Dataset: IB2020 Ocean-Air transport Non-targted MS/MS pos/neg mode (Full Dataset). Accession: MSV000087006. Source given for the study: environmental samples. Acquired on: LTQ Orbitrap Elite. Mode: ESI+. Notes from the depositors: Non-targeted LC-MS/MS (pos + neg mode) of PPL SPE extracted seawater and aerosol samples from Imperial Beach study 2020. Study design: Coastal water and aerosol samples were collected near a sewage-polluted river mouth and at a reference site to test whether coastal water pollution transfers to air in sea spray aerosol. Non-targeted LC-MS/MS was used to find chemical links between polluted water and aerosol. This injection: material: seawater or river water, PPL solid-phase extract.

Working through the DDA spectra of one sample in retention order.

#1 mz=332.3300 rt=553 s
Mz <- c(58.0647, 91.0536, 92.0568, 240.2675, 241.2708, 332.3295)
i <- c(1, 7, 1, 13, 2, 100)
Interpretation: [M]+ of C23H42N: Benzyl-dimethyl-tetradecylammonium, CCCCCCCCCCCCCC[N+](C)(C)Cc1ccccc1, or an isomer much like it. Class: Benzene and substituted derivatives. (p = 0.96).
Annotated peaks: 332.3295 C23H42N+ (precursor); 240.2675 C16H34N+ (loss of C7H8); 91.0536 C7H7+; 58.0647 C3H8N+
Structure candidates for C23H42N [M]+, most likely first: Benzyl-dimethyl-tetradecylammonium, CCCCCCCCCCCCCC[N+](C)(C)Cc1ccccc1 0.96; other 0.04

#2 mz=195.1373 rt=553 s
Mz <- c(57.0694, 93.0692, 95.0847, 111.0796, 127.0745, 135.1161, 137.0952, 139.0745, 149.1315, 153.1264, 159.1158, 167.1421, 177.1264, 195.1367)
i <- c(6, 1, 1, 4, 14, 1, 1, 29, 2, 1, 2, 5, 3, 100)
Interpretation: The ion is C12H19O2+. (p = 1.00).
Annotated peaks: 195.1367 C12H19O2+ (precursor); 177.1264 C12H17O+ (loss of H2O); 167.1421 C11H19O+ (loss of CO); 159.1158 C12H15+ (loss of 2 H2O); 153.1264 C10H17O+ (loss of C2H2O); 149.1315 C11H17+ (loss of CH2O2); 139.0745 C8H11O2+ (loss of C4H8); 127.0745 C7H11O2+ (loss of C5H8); 111.0796 C7H11O+ (loss of C5H8O); 57.0694 C4H9+ (loss of C8H10O2)

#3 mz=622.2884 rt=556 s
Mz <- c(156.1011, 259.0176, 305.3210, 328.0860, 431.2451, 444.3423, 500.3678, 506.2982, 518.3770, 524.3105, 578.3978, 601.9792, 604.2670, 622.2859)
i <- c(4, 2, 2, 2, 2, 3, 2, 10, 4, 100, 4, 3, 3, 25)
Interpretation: No confident match or formula.

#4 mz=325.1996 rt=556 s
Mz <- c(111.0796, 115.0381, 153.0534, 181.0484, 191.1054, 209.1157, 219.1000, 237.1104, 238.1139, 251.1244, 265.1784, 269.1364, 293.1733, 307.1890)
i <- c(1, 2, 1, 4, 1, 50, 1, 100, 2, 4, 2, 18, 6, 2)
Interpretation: Best ion formula, uncertain: C18H29O5+. (p = 0.84).
Annotated peaks: 293.1733 C17H25O4+ (loss of CH4O); 269.1364 C14H21O5+ (loss of C4H8); 237.1104 C13H17O4+ (loss of C5H12O); 209.1157 C12H17O3+ (loss of C6H12O2)

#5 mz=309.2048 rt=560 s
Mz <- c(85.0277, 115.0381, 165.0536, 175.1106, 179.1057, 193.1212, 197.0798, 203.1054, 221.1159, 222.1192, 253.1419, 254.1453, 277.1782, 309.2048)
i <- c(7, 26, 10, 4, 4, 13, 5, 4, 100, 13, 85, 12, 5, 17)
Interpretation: Likely formula C18H28O4 ([M+H]+, ion C18H29O4+). (p = 0.94).
Annotated peaks: 309.2048 C18H29O4+ (precursor); 277.1782 C17H25O3+ (loss of CH4O); 253.1419 C14H21O4+ (loss of C4H8); 221.1159 C13H17O3+ (loss of C5H12O); 197.0798 C10H13O4+ (loss of C8H16); 193.1212 C12H17O2+ (loss of C6H12O2); 179.1057 C11H15O2+ (loss of C7H14O2); 175.1106 C12H15O+ (loss of C6H14O3); 165.0536 C9H9O3+ (loss of C9H20O); 115.0381 C5H7O3+ (loss of C13H22O); 85.0277 C4H5O2+

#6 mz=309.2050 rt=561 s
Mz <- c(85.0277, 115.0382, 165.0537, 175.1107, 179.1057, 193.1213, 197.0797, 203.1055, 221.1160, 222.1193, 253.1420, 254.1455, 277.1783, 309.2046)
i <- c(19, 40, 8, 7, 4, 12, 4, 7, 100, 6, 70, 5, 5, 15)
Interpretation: The ion is C18H29O4+. (p = 0.99).
Annotated peaks: 309.2046 C18H29O4+ (precursor); 277.1783 C17H25O3+ (loss of CH4O); 253.1420 C14H21O4+ (loss of C4H8); 221.1160 C13H17O3+ (loss of C5H12O); 193.1213 C12H17O2+ (loss of C6H12O2); 175.1107 C12H15O+ (loss of C6H14O3); 165.0537 C9H9O3+ (loss of C9H20O); 115.0382 C5H7O3+ (loss of C13H22O); 85.0277 C4H5O2+

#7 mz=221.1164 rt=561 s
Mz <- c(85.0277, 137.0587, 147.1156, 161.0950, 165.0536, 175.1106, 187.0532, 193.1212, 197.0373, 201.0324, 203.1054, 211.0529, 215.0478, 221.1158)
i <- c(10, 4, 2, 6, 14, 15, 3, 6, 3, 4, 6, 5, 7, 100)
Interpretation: The ion is C13H17O3+. (p = 1.00).
Annotated peaks: 221.1158 C13H17O3+ (precursor); 203.1054 C13H15O2+ (loss of H2O); 193.1212 C12H17O2+ (loss of CO); 175.1106 C12H15O+ (loss of CH2O2); 165.0536 C9H9O3+ (loss of C4H8); 161.0950 C11H13O+ (loss of C2H4O2); 147.1156 C11H15+ (loss of C2H2O3); 137.0587 C8H9O2+ (loss of C5H8O); 85.0277 C4H5O2+ (loss of C9H12O)

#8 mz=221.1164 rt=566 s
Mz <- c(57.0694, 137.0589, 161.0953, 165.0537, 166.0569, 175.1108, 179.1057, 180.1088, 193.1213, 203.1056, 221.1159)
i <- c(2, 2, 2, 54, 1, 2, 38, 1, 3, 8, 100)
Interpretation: The ion is C13H17O3+. (p = 1.00).
Annotated peaks: 221.1159 C13H17O3+ (precursor); 203.1056 C13H15O2+ (loss of H2O); 193.1213 C12H17O2+ (loss of CO); 179.1057 C11H15O2+ (loss of C2H2O); 165.0537 C9H9O3+ (loss of C4H8); 161.0953 C11H13O+ (loss of C2H4O2)

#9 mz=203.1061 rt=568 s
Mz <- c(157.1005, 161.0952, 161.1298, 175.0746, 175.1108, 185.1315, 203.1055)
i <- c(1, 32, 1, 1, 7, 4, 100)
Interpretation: The ion is C13H15O2+. (p = 1.00).
Annotated peaks: 203.1055 C13H15O2+ (precursor); 175.1108 C12H15O+ (loss of CO); 161.0952 C11H13O+ (loss of C2H2O)

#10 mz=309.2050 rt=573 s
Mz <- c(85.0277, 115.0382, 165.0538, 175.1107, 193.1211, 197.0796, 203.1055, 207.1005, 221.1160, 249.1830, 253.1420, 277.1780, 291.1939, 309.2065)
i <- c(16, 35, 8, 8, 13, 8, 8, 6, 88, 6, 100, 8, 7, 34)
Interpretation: The ion is C18H29O4+. (p = 0.99).
Annotated peaks: 309.2065 C18H29O4+ (precursor); 291.1939 C18H27O3+ (loss of H2O); 277.1780 C17H25O3+ (loss of CH4O); 253.1420 C14H21O4+ (loss of C4H8); 249.1830 C16H25O2+ (loss of C2H4O2); 221.1160 C13H17O3+ (loss of C5H12O); 207.1005 C12H15O3+ (loss of C6H14O); 197.0796 C10H13O4+ (loss of C8H16); 193.1211 C12H17O2+ (loss of C6H12O2); 175.1107 C12H15O+ (loss of C6H14O3); 165.0538 C9H9O3+ (loss of C9H20O); 115.0382 C5H7O3+ (loss of C13H22O); 85.0277 C4H5O2+

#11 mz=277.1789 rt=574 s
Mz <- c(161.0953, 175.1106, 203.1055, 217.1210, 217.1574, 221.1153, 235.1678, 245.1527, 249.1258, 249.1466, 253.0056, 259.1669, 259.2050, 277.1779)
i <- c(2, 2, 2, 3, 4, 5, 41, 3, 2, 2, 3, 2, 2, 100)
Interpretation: The ion is C17H25O3+. (p = 0.99).
Annotated peaks: 277.1779 C17H25O3+ (precursor); 259.1669 C17H23O2+ (loss of H2O); 249.1466 C15H21O3+ (loss of C2H4); 245.1527 C16H21O2+ (loss of CH4O); 235.1678 C15H23O2+ (loss of C2H2O); 221.1153 C13H17O3+ (loss of C4H8); 217.1574 C15H21O+ (loss of C2H4O2); 217.1210 C14H17O2+ (loss of C3H8O); 203.1055 C13H15O2+ (loss of C4H10O); 175.1106 C12H15O+ (loss of C5H10O2); 161.0953 C11H13O+ (loss of C6H12O2)

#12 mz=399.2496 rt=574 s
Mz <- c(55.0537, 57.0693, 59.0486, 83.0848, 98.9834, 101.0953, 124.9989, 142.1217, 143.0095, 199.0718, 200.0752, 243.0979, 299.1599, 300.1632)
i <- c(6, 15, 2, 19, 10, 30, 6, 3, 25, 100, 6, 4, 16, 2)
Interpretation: Neutral formula C18H39O7P ([M+H]+); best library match Tri(butoxyethyl)phosphate, SMILES CCCCOCCOP(=O)(OCCOCCCC)OCCOCCCC. Compound class: Organic acids and derivatives / Organic phosphoric acids and derivatives.
Annotated peaks: 299.1599 C12H28O6P+ (loss of C6H12O); 243.0979 C8H20O6P+ (loss of C10H20O); 199.0718 C6H16O5P+; 143.0095 C2H8O5P+; 124.9989 C2H6O4P+; 101.0953 C6H13O+; 98.9834 H4O4P+; 83.0848 C6H11+; 59.0486 C3H7O+; 57.0693 C4H9+

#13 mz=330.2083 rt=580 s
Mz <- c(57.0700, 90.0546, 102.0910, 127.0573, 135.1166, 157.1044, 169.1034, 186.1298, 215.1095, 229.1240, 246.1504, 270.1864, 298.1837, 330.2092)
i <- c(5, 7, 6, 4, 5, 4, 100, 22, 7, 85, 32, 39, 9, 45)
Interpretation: Likely formula C17H31NO3S ([M+H]+, ion C17H32NO3S+). Class: Carboxylic acids and derivatives. (p = 0.92).
Annotated peaks: 330.2092 C17H32NO3S+ (precursor); 270.1864 C15H28NOS+ (loss of C2H4O2); 246.1504 C12H24NO2S+ (loss of C5H8O); 229.1240 C12H21O2S+ (loss of C5H11NO); 215.1095 C11H19O2S+ (loss of C6H13NO); 186.1298 C10H20NS+ (loss of C7H12O3); 169.1034 C10H17S+ (loss of C7H15NO3); 157.1044 C9H17S+ (loss of C8H15NO3); 135.1166 C10H15+ (loss of C7H17NO3S); 127.0573 C7H11S+; 102.0910 C5H12NO+; 90.0546 C3H8NO2+; 57.0700 C4H9+

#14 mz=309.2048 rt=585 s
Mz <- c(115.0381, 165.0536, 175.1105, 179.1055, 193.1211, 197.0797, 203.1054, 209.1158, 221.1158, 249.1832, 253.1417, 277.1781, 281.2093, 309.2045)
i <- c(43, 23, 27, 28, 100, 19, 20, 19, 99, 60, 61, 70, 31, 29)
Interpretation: The ion is C18H29O4+. (p = 0.93).
Annotated peaks: 309.2045 C18H29O4+ (precursor); 281.2093 C17H29O3+ (loss of CO); 277.1781 C17H25O3+ (loss of CH4O); 253.1417 C14H21O4+ (loss of C4H8); 249.1832 C16H25O2+ (loss of C2H4O2); 221.1158 C13H17O3+ (loss of C5H12O); 209.1158 C12H17O3+ (loss of C6H12O); 197.0797 C10H13O4+ (loss of C8H16); 193.1211 C12H17O2+ (loss of C6H12O2); 179.1055 C11H15O2+ (loss of C7H14O2); 175.1105 C12H15O+ (loss of C6H14O3); 165.0536 C9H9O3+ (loss of C9H20O); 115.0381 C5H7O3+ (loss of C13H22O)

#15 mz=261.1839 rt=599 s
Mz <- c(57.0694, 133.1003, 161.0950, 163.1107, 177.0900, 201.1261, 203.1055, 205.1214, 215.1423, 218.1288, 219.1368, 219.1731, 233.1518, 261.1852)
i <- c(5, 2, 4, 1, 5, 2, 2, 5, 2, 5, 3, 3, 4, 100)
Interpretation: Unknown.

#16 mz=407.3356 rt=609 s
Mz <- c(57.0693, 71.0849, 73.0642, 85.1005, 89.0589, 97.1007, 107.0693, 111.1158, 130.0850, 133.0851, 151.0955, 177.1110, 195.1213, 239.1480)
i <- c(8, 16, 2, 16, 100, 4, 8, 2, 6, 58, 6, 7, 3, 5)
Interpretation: Neutral formula C22H46O6 ([M+H]+); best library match Laureth-5, SMILES C(COCCOCCO)OCCOCCOCCCCCCCCCCCC. Branching and double-bond position are not determined by this spectrum. Compound class: Organic oxygen compounds > Organooxygen compounds.
Annotated peaks: 239.1480 C10H23O6+ (loss of C12H24); 195.1213 C8H19O5+; 151.0955 C6H15O4+; 111.1158 C8H15+; 97.1007 C7H13+; 85.1005 C6H13+; 73.0642 C4H9O+; 71.0849 C5H11+; 57.0693 C4H9+

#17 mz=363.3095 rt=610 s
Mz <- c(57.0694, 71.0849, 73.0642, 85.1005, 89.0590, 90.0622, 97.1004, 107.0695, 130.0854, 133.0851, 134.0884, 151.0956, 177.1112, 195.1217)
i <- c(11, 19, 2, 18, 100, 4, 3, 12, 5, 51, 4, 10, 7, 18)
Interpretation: [M+H]+ of C20H42O5. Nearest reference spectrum 3,6,9,12-Tetraoxatetracosan-1-ol, CCCCCCCCCCCCOCCOCCOCCOCCO; the fit is partial, so an isomer is as likely. The spectrum does not place double bonds or branches.
Annotated peaks: 195.1217 C8H19O5+ (loss of C12H24); 151.0956 C6H15O4+; 107.0695 C4H11O3+; 97.1004 C7H13+; 85.1005 C6H13+; 73.0642 C4H9O+; 71.0849 C5H11+; 57.0694 C4H9+

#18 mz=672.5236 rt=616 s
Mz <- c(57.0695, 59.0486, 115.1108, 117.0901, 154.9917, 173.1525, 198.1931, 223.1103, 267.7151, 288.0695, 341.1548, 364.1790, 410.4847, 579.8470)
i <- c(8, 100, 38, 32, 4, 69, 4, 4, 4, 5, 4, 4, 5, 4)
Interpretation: Likely formula C34H70O11 ([M+NH4]+, ion C34H74NO11+). Class: Organooxygen compounds. (p = 0.94).
Annotated peaks: 173.1525 C10H21O2+; 117.0901 C6H13O2+; 115.1108 C7H15O+; 59.0486 C3H7O+; 57.0695 C4H9+
Structure candidates for C34H70O11 [M+NH4]+, most likely first: CCCCOC(C)COC(C)COC(C)COC(C)COC(C)COC(C)COC(C)COC(C)COC(C)COC(C)CO 0.20; CCCCOCC(C)OCC(C)OCC(C)OCC(C)OCC(C)OCC(C)OCC(C)OCC(C)OCC(C)OCC(C)O (in silico) 0.18; other 0.62

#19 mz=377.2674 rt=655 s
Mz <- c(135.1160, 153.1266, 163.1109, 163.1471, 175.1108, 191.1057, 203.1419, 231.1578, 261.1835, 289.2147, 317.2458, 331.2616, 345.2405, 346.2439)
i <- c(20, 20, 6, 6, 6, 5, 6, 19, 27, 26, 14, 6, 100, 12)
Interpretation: The ion is C23H37O4+. (p = 0.99).
Annotated peaks: 345.2405 C22H33O3+ (loss of CH4O); 331.2616 C22H35O2+ (loss of CH2O2); 317.2458 C21H33O2+ (loss of C2H4O2); 289.2147 C19H29O2+ (loss of C4H8O2); 261.1835 C17H25O2+ (loss of C6H12O2); 231.1578 C12H23O4+ (loss of C11H14); 203.1419 C14H19O+ (loss of C9H18O3); 191.1057 C12H15O2+ (loss of C11H22O2); 175.1108 C12H15O+; 163.1471 C12H19+; 163.1109 C11H15O+; 153.1266 C10H17O+; 135.1160 C10H15+

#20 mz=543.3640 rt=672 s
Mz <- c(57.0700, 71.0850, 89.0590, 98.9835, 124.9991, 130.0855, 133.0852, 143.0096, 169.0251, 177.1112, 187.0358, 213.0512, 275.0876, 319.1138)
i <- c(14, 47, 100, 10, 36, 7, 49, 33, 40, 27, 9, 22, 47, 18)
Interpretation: Likely formula C26H55O9P ([M+H]+, ion C26H56O9P+). Class: Organic phosphoric acids and derivatives. (p = 0.95).
Annotated peaks: 319.1138 C10H24O9P+; 275.0876 C8H20O8P+; 213.0512 C6H14O6P+; 187.0358 C4H12O6P+; 177.1112 C8H17O4+; 169.0251 C4H10O5P+; 143.0096 C2H8O5P+; 133.0852 C6H13O3+; 124.9991 C2H6O4P+; 98.9835 H4O4P+; 89.0590 C4H9O2+; 71.0850 C5H11+; 57.0700 C4H9+
Structure candidates for C26H55O9P [M+H]+, most likely first: CCCCCCCCCCCCCCCCOCCOCCOCCOCCOCCOP(=O)(O)O 0.30; CCCCCCCCOCCOCCOCCOCCOCCOP(=O)(O)OCCCCCCCC (in silico) 0.03; other 0.67

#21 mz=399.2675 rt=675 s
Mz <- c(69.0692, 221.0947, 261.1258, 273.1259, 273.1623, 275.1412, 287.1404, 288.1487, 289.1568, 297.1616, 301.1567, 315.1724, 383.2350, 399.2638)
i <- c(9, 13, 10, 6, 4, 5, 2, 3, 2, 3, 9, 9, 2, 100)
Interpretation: Precursor ion composition C29H35O+; no structure assigned.
Annotated peaks: 399.2638 C29H35O+ (precursor); 383.2350 C28H31O+ (loss of CH4); 315.1724 C23H23O+ (loss of C6H12); 301.1567 C22H21O+ (loss of C7H14); 297.1616 C23H21+ (loss of C6H14O); 289.1568 C21H21O+ (loss of C8H14); 288.1487 C21H20O+•; 287.1404 C21H19O+ (loss of C8H16); 275.1412 C20H19O+ (loss of C9H16); 273.1623 C21H21+ (loss of C8H14O); 273.1259 C20H17O+ (loss of C9H18); 261.1258 C19H17O+ (loss of C10H18); 221.0947 C16H13O+ (loss of C13H22); 69.0692 C5H9+

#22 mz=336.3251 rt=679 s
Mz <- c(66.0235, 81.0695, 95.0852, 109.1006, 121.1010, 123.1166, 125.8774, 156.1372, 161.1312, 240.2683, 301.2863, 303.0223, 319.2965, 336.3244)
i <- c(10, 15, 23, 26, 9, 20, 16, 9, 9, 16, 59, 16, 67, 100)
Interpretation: The ion is C22H42NO+. (p = 0.96).
Annotated peaks: 336.3244 C22H42NO+ (precursor); 319.2965 C22H39O+ (loss of NH3); 301.2863 C22H37+ (loss of H2O + NH3); 161.1312 C12H17+ (loss of C10H25NO); 156.1372 C9H18NO+ (loss of C13H24); 123.1166 C9H15+; 121.1010 C9H13+; 109.1006 C8H13+; 95.0852 C7H11+; 81.0695 C6H9+

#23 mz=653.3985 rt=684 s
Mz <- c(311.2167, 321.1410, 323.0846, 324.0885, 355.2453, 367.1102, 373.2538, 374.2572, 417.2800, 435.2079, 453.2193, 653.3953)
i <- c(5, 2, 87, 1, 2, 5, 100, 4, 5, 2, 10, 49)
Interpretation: Unknown.

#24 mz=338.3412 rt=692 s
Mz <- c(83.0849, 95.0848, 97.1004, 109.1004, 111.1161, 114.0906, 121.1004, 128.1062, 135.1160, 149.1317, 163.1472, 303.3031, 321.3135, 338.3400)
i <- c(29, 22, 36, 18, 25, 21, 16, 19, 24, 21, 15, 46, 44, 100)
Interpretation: FA 22:1 amide, C22H43NO, [M+H]+ (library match). Belongs to fatty acid amide.
Annotated peaks: 338.3400 C22H44NO+ (precursor); 321.3135 C22H41O+ (loss of NH3); 303.3031 C22H39+ (loss of H2O + NH3); 163.1472 C12H19+ (loss of C10H25NO); 149.1317 C11H17+ (loss of C11H27NO); 135.1160 C10H15+; 128.1062 C7H14NO+; 121.1004 C9H13+; 114.0906 C6H12NO+; 111.1161 C8H15+; 109.1004 C8H13+; 97.1004 C7H13+; 95.0848 C7H11+; 83.0849 C6H11+

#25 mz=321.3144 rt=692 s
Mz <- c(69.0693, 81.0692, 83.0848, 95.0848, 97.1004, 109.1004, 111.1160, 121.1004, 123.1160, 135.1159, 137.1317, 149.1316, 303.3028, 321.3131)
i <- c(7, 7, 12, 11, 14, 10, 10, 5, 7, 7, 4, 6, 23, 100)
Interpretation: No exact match. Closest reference: FA 18:1 ([M+H-H2O]+ 265.2526), shifted by +56.0626 (+C4H8). (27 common, 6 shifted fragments) Ion formula C22H41O+. Probably C4H8 more (longer chain); the site is not known. Co-elutes with 24, which gives this ion as a fragment: possibly formed in the source.
Annotated peaks: 321.3131 C22H41O+ (precursor); 303.3028 C22H39+ (loss of H2O); 149.1316 C11H17+ (loss of C11H24O); 137.1317 C10H17+ (loss of C12H24O); 135.1159 C10H15+ (loss of C12H26O); 123.1160 C9H15+ (loss of C13H26O); 121.1004 C9H13+; 111.1160 C8H15+; 109.1004 C8H13+; 97.1004 C7H13+; 95.0848 C7H11+; 83.0848 C6H11+; 81.0692 C6H9+; 69.0693 C5H9+

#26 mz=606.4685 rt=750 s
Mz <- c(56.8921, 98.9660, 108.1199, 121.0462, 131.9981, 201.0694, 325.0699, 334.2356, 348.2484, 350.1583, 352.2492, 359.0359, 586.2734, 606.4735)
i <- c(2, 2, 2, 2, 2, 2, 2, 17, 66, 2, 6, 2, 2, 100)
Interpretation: Unassigned.

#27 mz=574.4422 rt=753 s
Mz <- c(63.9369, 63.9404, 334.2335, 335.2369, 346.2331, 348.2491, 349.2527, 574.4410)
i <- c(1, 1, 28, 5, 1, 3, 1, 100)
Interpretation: Likely formula C33H61NO5 ([M+Na]+, ion C33H61NNaO5+). Class: Carboxylic acids and derivatives. (p = 0.99).
Annotated peaks: 574.4410 C33H61NNaO5+ (precursor); 348.2491 C19H35NNaO3+; 346.2331 C19H33NNaO3+; 334.2335 C18H33NNaO3+
Structure candidates for C33H61NO5 [M+Na]+, most likely first: CC(C)CCCCCCCC=CCCC(=O)OC(CCCCCCCCCCC(C)C)CC(=O)NCC(=O)O 0.24; 2-[8-[(Z)-pentadec-9-enoyl]oxyhexadecanoylamino]acetic acid, CCCCCC=CCCCCCCCC(=O)OC(CCCCCCCC)CCCCCCC(=O)NCC(=O)O 0.13; other 0.63

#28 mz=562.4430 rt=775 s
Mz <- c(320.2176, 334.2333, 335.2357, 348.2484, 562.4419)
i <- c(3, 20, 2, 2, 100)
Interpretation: Likely formula C32H61NO5 ([M+Na]+, ion C32H61NNaO5+). Class: Carboxylic acids and derivatives. (p = 0.99).
Annotated peaks: 562.4419 C32H61NNaO5+ (precursor); 348.2484 C19H35NNaO3+; 334.2333 C18H33NNaO3+; 320.2176 C17H31NNaO3+
Structure candidates for C32H61NO5 [M+Na]+, most likely first: 2-(8-tetradecanoyloxyhexadecanoylamino)acetic acid, CCCCCCCCCCCCCC(=O)OC(CCCCCCCC)CCCCCCC(=O)NCC(=O)O 0.14; CC(C)CCCCCCCCCCC(=O)OC(CCCCCCCCCCC(C)C)CC(=O)NCC(=O)O 0.07; CCCCCCCCCCCCCC(=O)OC(CCCCCCCCCCCCC)CC(=O)NCC(=O)O (in silico) 0.06; other 0.73

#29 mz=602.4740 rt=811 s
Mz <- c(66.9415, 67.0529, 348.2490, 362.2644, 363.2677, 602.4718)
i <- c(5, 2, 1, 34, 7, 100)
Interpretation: Likely formula C35H65NO5 ([M+Na]+, ion C35H65NNaO5+). Class: Carboxylic acids and derivatives. (p = 0.98).
Annotated peaks: 602.4718 C35H65NNaO5+ (precursor); 362.2644 C20H37NNaO3+; 67.0529 C5H7+
Structure candidates for C35H65NO5 [M+Na]+, most likely first: COC(=O)CNC(=O)CC(CCCCCCCCCCCC(C)C)OC(=O)CCC=CCCCCCCCC(C)C 0.13; 2-[9-[(Z)-pentadec-9-enoyl]oxyoctadecanoylamino]acetic acid, CCCCCC=CCCCCCCCC(=O)OC(CCCCCCCCC)CCCCCCCC(=O)NCC(=O)O 0.12; CC(C)CCCCCCCC=CCCC(=O)OC(CCCCCCCCCCCCC(C)C)CC(=O)NCC(=O)O (in silico) 0.07; other 0.68

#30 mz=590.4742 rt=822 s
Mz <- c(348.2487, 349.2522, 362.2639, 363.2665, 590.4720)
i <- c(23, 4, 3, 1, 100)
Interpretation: Likely formula C34H65NO5 ([M+Na]+, ion C34H65NNaO5+). Class: Carboxylic acids and derivatives. (p = 0.99).
Annotated peaks: 590.4720 C34H65NNaO5+ (precursor); 362.2639 C20H37NNaO3+; 348.2487 C19H35NNaO3+
Structure candidates for C34H65NO5 [M+Na]+, most likely first: CC(C)CCCCCCCCCCCC(=O)OC(CCCCCCCCCCCC(C)C)CC(=O)NCC(=O)O 0.30; NAGly 15:0/17:0, CCCCCCCCCCCCCCC(=O)OC(CCCCCCCC)CCCCCCCC(=O)NCC(=O)O 0.19; CCCCCCCCCCCCCCC(CC(=O)NCC(=O)O)OC(=O)CCCCCCCCCCCC(C)C 0.06; other 0.45
